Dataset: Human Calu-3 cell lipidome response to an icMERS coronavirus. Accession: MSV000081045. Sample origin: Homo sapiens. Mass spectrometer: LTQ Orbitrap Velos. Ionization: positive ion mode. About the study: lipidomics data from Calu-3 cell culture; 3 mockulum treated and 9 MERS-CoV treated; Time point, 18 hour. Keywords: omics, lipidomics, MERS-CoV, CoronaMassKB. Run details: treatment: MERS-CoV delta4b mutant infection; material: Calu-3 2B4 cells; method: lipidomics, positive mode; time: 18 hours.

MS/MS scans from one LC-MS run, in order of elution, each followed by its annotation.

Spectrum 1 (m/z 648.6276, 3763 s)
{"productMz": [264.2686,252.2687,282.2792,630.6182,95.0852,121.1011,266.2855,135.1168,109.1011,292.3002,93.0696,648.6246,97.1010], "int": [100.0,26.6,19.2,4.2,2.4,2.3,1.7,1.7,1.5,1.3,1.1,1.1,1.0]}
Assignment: Level 3: Cer 18:1;O2/24:1 | C42H81NO3 | [M+H]+. Double-bond positions are not determined.
Peak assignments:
  252.2687 C17H34N+
  264.2686 C18H34N+
  282.2792 C18H36NO+
  630.6182 C42H80NO2+ loss of H2O
  648.6246 precursor

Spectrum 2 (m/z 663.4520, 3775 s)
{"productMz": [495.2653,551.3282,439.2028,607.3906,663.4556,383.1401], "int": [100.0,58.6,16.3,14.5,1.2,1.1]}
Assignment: Putatively Tris(2,4-di-tert-butylphenyl)phosphate (C42H63O4P, [M+H]+): CC(C)(C)c1ccc(OP(=O)(Oc2ccc(C(C)(C)C)cc2C(C)(C)C)Oc2ccc(C(C)(C)C)cc2C(C)(C)C)c(C(C)(C)C)c1 Isomers are not excluded. Compound class: Organic phosphoric acids and derivatives.
Peak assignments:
  383.1401 C22H24O4P+
  439.2028 C26H32O4P+
  495.2653 C30H40O4P+ loss of C12H24
  551.3282 C34H48O4P+ loss of C8H16
  607.3906 C38H56O4P+ loss of C4H8
  663.4556 precursor

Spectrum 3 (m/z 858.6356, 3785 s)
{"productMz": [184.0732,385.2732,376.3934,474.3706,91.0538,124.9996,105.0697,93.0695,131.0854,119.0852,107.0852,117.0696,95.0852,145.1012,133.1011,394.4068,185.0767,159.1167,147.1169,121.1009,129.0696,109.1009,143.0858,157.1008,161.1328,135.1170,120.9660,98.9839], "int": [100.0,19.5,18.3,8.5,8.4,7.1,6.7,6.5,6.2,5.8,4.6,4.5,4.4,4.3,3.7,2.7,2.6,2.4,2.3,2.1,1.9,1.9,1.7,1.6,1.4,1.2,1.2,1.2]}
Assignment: Ion formula C51H89NO7P+; adduct and structure open. Class: Glycerophospholipids. Confidence 0.98.
Peak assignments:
  91.0538 C7H7+
  93.0695 C7H9+
  95.0852 C7H11+
  105.0697 C8H9+
  107.0852 C8H11+
  117.0696 C9H9+
  119.0852 C9H11+
  124.9996 C2H6O4P+
  131.0854 C10H11+
  145.1012 C11H13+
  184.0732 C5H15NO4P+
  376.3934 C26H50N+
  385.2732 C25H37O3+
  474.3706 C26H53NO4P+

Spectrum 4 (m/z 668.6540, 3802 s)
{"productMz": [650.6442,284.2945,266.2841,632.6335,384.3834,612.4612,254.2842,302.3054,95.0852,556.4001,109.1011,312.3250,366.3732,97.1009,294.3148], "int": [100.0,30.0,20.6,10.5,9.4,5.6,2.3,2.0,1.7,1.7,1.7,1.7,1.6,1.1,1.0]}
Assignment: Ion C42H86NO4+, likely [M+H]+ of C42H85NO4; structure open. Class: Sphingolipids. Confidence 1.00.
Peak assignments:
  266.2841 C18H36N+
  284.2945 C18H38NO+
  384.3834 C24H50NO2+
  632.6335 C42H82NO2+ loss of 2 H2O
  650.6442 C42H84NO3+ loss of H2O

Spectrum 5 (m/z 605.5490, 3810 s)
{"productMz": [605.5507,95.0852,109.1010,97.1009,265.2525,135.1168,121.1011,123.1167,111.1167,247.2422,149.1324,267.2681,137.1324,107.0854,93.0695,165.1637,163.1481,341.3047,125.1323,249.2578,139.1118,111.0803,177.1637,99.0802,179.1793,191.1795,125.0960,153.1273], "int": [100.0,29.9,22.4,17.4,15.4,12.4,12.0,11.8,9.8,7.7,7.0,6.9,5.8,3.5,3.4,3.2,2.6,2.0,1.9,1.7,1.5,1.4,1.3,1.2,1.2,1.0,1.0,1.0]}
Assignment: Ion formula C39H73O4+; adduct and structure open. Class: Glycerolipids. Confidence 1.00.
Peak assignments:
  93.0695 C7H9+
  95.0852 C7H11+
  97.1009 C7H13+
  107.0854 C8H11+
  109.1010 C8H13+
  111.0803 C7H11O+
  111.1167 C8H15+
  121.1011 C9H13+
  123.1167 C9H15+
  125.1323 C9H17+
  135.1168 C10H15+
  137.1324 C10H17+
  139.1118 C9H15O+
  149.1324 C11H17+
  163.1481 C12H19+
  165.1637 C12H21+
  177.1637 C13H21+
  247.2422 C18H31+
  249.2578 C18H33+
  265.2525 C18H33O+
  267.2681 C18H35O+
  341.3047 C21H41O3+
  605.5507 precursor

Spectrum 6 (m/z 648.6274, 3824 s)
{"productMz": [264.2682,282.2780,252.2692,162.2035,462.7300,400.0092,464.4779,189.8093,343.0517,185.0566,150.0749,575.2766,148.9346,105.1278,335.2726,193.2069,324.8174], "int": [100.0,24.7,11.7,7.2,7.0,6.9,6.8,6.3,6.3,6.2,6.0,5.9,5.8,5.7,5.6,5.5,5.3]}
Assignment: Head-group and chain ions give ceramide: Cer 18:1;O2/24:1, C42H81NO3, [M+H]+. Double-bond positions are not determined.
Peak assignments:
  252.2692 C17H34N+
  264.2682 C18H34N+
  282.2780 C18H36NO+

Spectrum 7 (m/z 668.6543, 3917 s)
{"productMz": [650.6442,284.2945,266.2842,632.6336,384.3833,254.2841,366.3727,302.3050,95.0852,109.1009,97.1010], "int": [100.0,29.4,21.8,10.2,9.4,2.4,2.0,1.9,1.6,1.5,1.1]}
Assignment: Ion C42H86NO4+, likely [M+H]+ of C42H85NO4; structure open. Class: Sphingolipids. Confidence 1.00.
Peak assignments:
  266.2842 C18H36N+
  284.2945 C18H38NO+
  384.3833 C24H50NO2+
  632.6336 C42H82NO2+ loss of 2 H2O
  650.6442 C42H84NO3+ loss of H2O

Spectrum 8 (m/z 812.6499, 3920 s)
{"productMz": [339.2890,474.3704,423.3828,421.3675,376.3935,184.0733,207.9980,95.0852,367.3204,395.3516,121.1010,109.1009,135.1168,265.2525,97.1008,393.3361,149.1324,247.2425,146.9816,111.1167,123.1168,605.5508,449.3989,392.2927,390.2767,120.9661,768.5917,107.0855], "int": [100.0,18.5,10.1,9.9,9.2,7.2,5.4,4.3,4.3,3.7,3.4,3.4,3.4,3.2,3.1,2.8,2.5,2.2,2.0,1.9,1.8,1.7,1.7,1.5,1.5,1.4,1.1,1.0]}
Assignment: Ion C47H91NO7P+, likely [M+H]+ of C47H90NO7P; structure open. Class: Glycerophospholipids. Confidence 0.99.
Peak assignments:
  95.0852 C7H11+
  184.0733 C5H15NO4P+
  339.2890 C21H39O3+
  367.3204 C23H43O3+
  376.3935 C26H50N+
  421.3675 C27H49O3+
  423.3828 C27H51O3+
  474.3704 C26H53NO4P+

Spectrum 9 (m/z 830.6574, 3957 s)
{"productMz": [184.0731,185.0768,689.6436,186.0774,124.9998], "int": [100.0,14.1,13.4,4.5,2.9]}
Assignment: Ion formula C47H93NO8P+; adduct and structure open. Class: Glycerophospholipids. Confidence 0.97.
Peak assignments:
  184.0731 C5H15NO4P+
  689.6436 C45H85O4+ loss of C2H8NO4P

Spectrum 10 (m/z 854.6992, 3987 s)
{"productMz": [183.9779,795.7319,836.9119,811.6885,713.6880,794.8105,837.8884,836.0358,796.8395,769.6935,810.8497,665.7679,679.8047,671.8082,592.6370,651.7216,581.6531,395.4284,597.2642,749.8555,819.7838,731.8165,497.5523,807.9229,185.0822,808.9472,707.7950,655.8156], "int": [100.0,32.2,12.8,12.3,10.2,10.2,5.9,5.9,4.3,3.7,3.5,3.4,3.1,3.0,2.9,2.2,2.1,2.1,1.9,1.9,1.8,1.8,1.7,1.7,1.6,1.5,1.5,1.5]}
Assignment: Not annotated.

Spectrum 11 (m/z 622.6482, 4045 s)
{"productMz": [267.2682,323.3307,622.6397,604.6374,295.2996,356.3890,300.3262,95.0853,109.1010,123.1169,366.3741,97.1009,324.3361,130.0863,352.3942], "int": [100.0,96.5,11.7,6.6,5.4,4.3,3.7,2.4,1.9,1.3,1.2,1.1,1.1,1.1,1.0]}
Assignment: Best ion formula, uncertain: C41H84NO2+. Confidence 0.86.
Peak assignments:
  267.2682 C18H35O+
  295.2996 C20H39O+
  323.3307 C22H43O+
  356.3890 C23H50NO+
  604.6374 C41H82NO+ loss of H2O

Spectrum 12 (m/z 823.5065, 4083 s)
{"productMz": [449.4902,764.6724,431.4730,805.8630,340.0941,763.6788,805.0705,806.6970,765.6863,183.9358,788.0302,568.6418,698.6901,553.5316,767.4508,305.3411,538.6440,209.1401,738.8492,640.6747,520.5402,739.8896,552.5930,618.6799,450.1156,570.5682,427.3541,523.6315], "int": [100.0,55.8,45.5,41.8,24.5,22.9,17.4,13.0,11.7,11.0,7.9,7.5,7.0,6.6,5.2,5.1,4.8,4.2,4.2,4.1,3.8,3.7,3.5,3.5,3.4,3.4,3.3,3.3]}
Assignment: Unassigned.

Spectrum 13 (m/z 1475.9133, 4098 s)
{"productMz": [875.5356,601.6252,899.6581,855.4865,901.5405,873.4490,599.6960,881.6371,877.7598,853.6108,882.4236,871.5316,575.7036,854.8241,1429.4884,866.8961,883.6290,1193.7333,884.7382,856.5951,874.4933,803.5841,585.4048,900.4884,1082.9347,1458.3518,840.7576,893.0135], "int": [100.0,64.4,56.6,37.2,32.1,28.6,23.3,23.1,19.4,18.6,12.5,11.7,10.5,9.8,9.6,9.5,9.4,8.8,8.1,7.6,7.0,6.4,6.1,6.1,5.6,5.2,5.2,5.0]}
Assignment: Not annotated.

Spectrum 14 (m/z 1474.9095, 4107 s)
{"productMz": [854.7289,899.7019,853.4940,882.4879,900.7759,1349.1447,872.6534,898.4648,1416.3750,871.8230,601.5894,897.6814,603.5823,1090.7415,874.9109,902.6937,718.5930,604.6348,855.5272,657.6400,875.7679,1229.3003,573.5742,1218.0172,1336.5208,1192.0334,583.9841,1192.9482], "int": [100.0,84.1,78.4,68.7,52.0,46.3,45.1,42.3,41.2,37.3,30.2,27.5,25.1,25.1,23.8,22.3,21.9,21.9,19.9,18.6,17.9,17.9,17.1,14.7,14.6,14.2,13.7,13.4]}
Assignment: Unassigned.

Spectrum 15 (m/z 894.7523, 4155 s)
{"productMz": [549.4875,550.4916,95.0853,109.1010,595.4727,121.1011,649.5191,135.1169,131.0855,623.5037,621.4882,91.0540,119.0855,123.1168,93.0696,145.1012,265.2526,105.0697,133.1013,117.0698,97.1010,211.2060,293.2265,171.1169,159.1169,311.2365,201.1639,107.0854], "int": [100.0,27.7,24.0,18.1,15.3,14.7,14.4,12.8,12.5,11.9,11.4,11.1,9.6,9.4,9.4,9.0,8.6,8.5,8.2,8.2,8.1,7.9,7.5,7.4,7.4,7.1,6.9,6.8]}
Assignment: [M+NH4]+ of TG 54:7, C57H96O6 (rule-based lipid annotation).
Peak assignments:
  91.0540 C7H7+
  93.0696 C7H9+
  95.0853 C7H11+
  97.1010 C7H13+
  105.0697 C8H9+
  107.0854 C8H11+
  109.1010 C8H13+
  117.0698 C9H9+
  119.0855 C9H11+
  121.1011 C9H13+
  123.1168 C9H15+
  131.0855 C10H11+
  133.1013 C10H13+
  135.1169 C10H15+
  145.1012 C11H13+
  159.1169 C12H15+
  171.1169 C13H15+
  201.1639 C15H21+
  211.2060 C14H27O+
  265.2526 C18H33O+
  293.2265 C22H29+
  311.2365 C22H31O+
  549.4875 C35H65O4+
  595.4727 C39H63O4+
  621.4882 C41H65O4+
  623.5037 C41H67O4+
  649.5191 C43H69O4+

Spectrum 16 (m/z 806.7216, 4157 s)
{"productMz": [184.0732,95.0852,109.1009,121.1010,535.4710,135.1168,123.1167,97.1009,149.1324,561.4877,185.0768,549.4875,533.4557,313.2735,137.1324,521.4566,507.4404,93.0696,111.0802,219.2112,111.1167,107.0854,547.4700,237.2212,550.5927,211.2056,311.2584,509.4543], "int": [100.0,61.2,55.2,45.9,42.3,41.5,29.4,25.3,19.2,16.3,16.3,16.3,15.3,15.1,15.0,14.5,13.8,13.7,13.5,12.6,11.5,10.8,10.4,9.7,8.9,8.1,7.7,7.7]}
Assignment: [M+NH4]+ of TG 47:2, C50H92O6 (rule-based lipid annotation).
Peak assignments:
  93.0696 C7H9+
  95.0852 C7H11+
  97.1009 C7H13+
  107.0854 C8H11+
  109.1009 C8H13+
  111.0802 C7H11O+
  111.1167 C8H15+
  121.1010 C9H13+
  123.1167 C9H15+
  135.1168 C10H15+
  137.1324 C10H17+
  149.1324 C11H17+
  211.2056 C14H27O+
  219.2112 C16H27+
  237.2212 C16H29O+
  311.2584 C19H35O3+
  313.2735 C19H37O3+
  507.4404 C32H59O4+
  509.4543 C32H61O4+
  521.4566 C33H61O4+
  533.4557 C34H61O4+
  535.4710 C34H63O4+
  547.4700 C35H63O4+
  549.4875 C35H65O4+
  550.5927 C37H76NO+
  561.4877 C36H65O4+

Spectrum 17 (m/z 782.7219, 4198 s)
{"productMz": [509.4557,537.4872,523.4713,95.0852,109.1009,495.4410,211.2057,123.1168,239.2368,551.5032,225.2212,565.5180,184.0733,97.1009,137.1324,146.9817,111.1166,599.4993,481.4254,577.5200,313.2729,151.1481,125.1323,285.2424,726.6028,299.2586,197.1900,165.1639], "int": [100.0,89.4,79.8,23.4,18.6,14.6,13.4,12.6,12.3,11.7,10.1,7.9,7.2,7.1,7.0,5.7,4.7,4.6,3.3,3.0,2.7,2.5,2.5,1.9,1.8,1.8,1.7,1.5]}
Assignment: Lipid: TG 45:0 (C48H92O6, [M+NH4]+). Sum composition; the individual chains are not resolved.
Peak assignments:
  95.0852 C7H11+
  97.1009 C7H13+
  109.1009 C8H13+
  111.1166 C8H15+
  123.1168 C9H15+
  137.1324 C10H17+
  211.2057 C14H27O+
  225.2212 C15H29O+
  239.2368 C16H31O+
  495.4410 C31H59O4+
  509.4557 C32H61O4+
  523.4713 C33H63O4+
  537.4872 C34H65O4+
  551.5032 C35H67O4+
  565.5180 C36H69O4+

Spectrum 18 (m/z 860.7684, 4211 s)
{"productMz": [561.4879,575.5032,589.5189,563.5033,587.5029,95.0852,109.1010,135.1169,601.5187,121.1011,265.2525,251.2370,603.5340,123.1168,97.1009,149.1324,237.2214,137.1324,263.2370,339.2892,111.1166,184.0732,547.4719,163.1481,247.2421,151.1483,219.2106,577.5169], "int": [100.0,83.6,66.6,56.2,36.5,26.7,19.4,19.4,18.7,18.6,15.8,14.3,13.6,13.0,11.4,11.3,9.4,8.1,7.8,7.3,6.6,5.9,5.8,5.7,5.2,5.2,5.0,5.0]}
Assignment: Lipid: TG 51:3 (C54H98O6, [M+NH4]+). Only the total of carbons and double bonds is known.
Peak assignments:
  95.0852 C7H11+
  97.1009 C7H13+
  109.1010 C8H13+
  111.1166 C8H15+
  121.1011 C9H13+
  123.1168 C9H15+
  135.1169 C10H15+
  137.1324 C10H17+
  149.1324 C11H17+
  151.1483 C11H19+
  163.1481 C12H19+
  219.2106 C16H27+
  237.2214 C16H29O+
  247.2421 C18H31+
  251.2370 C17H31O+
  263.2370 C18H31O+
  265.2525 C18H33O+
  339.2892 C21H39O3+
  547.4719 C35H63O4+
  561.4879 C36H65O4+
  563.5033 C36H67O4+
  575.5032 C37H67O4+
  577.5169 C37H69O4+
  587.5029 C38H67O4+
  589.5189 C38H69O4+
  601.5187 C39H69O4+
  603.5340 C39H71O4+

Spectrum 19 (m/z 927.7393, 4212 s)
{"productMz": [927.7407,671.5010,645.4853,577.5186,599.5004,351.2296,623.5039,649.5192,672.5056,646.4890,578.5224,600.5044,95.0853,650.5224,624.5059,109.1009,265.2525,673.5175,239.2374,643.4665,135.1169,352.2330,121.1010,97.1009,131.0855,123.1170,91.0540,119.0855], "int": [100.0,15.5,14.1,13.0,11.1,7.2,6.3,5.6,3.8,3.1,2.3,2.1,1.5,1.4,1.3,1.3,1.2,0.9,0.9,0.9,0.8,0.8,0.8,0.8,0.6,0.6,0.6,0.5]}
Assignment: Best ion formula, uncertain: C59H100NaO6+.
Peak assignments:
  95.0853 C7H11+
  97.1009 C7H13+
  109.1009 C8H13+
  121.1010 C9H13+
  135.1169 C10H15+
  239.2374 C16H31O+
  265.2525 C18H33O+
  351.2296 C22H32NaO2+
  599.5004 C37H68NaO4+
  623.5039 C41H67O4+
  649.5192 C43H69O4+
  671.5010 C43H68NaO4+
  927.7407 precursor

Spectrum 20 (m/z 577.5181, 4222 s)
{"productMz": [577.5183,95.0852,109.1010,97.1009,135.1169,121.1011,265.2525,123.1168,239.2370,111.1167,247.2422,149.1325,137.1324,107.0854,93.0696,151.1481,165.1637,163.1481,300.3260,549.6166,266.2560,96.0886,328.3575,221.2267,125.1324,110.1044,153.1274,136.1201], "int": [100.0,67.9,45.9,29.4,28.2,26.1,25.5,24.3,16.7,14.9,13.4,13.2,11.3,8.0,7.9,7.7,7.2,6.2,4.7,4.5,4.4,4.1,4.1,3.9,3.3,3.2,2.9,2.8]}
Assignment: Ion formula C37H69O4+; adduct and structure open. Class: Glycerolipids. Confidence 1.00.
Peak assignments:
  93.0696 C7H9+
  95.0852 C7H11+
  97.1009 C7H13+
  107.0854 C8H11+
  109.1010 C8H13+
  111.1167 C8H15+
  121.1011 C9H13+
  123.1168 C9H15+
  125.1324 C9H17+
  135.1169 C10H15+
  137.1324 C10H17+
  149.1325 C11H17+
  151.1481 C11H19+
  153.1274 C10H17O+
  163.1481 C12H19+
  165.1637 C12H21+
  221.2267 C16H29+
  239.2370 C16H31O+
  247.2422 C18H31+
  265.2525 C18H33O+
  577.5183 precursor
